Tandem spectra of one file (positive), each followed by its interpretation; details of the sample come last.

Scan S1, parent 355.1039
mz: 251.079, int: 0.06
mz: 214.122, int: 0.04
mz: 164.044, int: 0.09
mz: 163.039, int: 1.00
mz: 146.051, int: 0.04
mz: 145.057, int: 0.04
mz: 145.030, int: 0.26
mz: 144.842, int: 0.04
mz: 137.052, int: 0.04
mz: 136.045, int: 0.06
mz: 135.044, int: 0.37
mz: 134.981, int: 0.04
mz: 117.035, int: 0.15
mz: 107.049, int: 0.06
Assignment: Ion C16H19O9+, likely [M+H]+ of C16H18O9; structure open. Estimated probability 0.94. Elutes at 4.3 min.

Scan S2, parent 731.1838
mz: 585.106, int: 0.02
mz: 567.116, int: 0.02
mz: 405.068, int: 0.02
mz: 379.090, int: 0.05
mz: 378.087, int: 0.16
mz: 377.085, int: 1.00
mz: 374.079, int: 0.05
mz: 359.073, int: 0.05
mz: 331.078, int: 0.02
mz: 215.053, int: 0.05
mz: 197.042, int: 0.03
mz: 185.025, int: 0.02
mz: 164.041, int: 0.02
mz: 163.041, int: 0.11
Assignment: Composition C32H36NaO18+; not identified further. Class: Organooxygen compounds. Estimated probability 1.00. Elutes at 4.4 min.

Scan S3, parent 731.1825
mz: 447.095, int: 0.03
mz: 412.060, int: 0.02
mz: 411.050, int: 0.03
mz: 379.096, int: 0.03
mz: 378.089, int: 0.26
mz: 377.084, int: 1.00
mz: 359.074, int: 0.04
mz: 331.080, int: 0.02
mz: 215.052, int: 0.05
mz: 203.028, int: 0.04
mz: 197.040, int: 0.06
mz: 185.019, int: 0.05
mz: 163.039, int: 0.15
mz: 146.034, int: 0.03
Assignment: Composition C32H36NaO18+; not identified further. Class: Organooxygen compounds. Estimated probability 1.00. Elutes at 4.4 min.

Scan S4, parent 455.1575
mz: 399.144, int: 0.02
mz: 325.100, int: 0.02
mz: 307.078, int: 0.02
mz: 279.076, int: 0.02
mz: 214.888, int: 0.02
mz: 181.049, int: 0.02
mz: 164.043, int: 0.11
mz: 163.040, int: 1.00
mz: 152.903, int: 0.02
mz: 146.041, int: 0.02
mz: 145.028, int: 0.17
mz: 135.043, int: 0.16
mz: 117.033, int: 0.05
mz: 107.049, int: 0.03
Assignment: Composition C21H27O11+; not identified further. Class: Cinnamic acids and derivatives. Estimated probability 0.99. Elutes at 5.0 min.

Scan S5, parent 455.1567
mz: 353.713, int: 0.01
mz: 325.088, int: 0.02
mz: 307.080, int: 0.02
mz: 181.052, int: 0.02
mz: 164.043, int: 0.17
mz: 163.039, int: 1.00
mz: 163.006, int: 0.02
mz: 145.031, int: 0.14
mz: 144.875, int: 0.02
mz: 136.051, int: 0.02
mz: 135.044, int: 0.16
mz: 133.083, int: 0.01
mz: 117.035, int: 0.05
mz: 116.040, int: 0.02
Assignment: Composition C21H27O11+; not identified further. Class: Cinnamic acids and derivatives. Estimated probability 0.99. Elutes at 5.0 min.

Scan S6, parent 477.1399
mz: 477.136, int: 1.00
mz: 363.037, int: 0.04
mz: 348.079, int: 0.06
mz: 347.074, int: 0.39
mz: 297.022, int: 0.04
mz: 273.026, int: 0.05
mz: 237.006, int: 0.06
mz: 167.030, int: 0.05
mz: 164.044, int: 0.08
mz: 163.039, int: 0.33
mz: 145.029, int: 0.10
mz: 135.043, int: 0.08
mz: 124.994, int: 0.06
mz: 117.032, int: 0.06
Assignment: Composition C21H26NaO11+; not identified further. This ion alone may not settle the call. Estimated probability 0.95. Elutes at 5.2 min.

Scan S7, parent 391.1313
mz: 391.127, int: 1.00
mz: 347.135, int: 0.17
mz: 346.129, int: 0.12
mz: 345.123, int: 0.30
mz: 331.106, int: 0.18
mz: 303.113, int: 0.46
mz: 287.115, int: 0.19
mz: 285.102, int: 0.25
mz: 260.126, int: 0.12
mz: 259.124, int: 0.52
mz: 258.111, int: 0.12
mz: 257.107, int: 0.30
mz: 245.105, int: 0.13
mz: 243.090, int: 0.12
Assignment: Ion C22H19N2O5+, likely [M+H]+ of C22H18N2O5; structure open. Class: Camptothecins. Estimated probability 0.95. Elutes at 6.1 min.

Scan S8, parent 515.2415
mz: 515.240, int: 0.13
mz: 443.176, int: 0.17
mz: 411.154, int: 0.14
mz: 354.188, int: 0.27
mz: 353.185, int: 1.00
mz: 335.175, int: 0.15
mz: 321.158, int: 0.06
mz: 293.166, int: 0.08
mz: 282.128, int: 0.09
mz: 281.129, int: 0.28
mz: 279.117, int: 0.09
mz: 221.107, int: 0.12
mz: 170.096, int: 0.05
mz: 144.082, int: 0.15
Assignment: Ion C27H35N2O8+, likely [M+H]+ of C27H34N2O8; structure open. Estimated probability 0.91. Elutes at 6.3 min.
Chance of each structure for C27H34N2O8 [M+H]+: C=CC(CO)C1CC2c3c(c4ccccc4n3C3OC(CO)C(O)C(O)C3O)CCN2C=C1C(=O)OC (0.12); not listed (0.88)

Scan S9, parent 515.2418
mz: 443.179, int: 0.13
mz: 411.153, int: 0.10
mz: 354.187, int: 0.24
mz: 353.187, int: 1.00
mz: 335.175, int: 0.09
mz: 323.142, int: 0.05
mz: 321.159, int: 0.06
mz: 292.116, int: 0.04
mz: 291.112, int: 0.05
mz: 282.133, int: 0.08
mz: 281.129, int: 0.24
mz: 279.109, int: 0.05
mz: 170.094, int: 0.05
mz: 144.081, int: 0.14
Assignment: Ion C27H35N2O8+, likely [M+H]+ of C27H34N2O8; structure open. Estimated probability 0.91. Elutes at 6.3 min.
Chance of each structure for C27H34N2O8 [M+H]+: C=CC(CO)C1CC2c3c(c4ccccc4n3C3OC(CO)C(O)C(O)C3O)CCN2C=C1C(=O)OC (0.12); not listed (0.88)

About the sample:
Sample origin: Psychotria acuminata
MS platform: impact
Preparation in this study: Plant extracts analysed at 10x, 20x or 100x dilution by LC-MS/MS on a Bruker impact QTOF.
Material: plant extract
Dose: 100x dilution
Project: Psychotria Plant Extracts
Keywords: Psychotria, Plant
Accession: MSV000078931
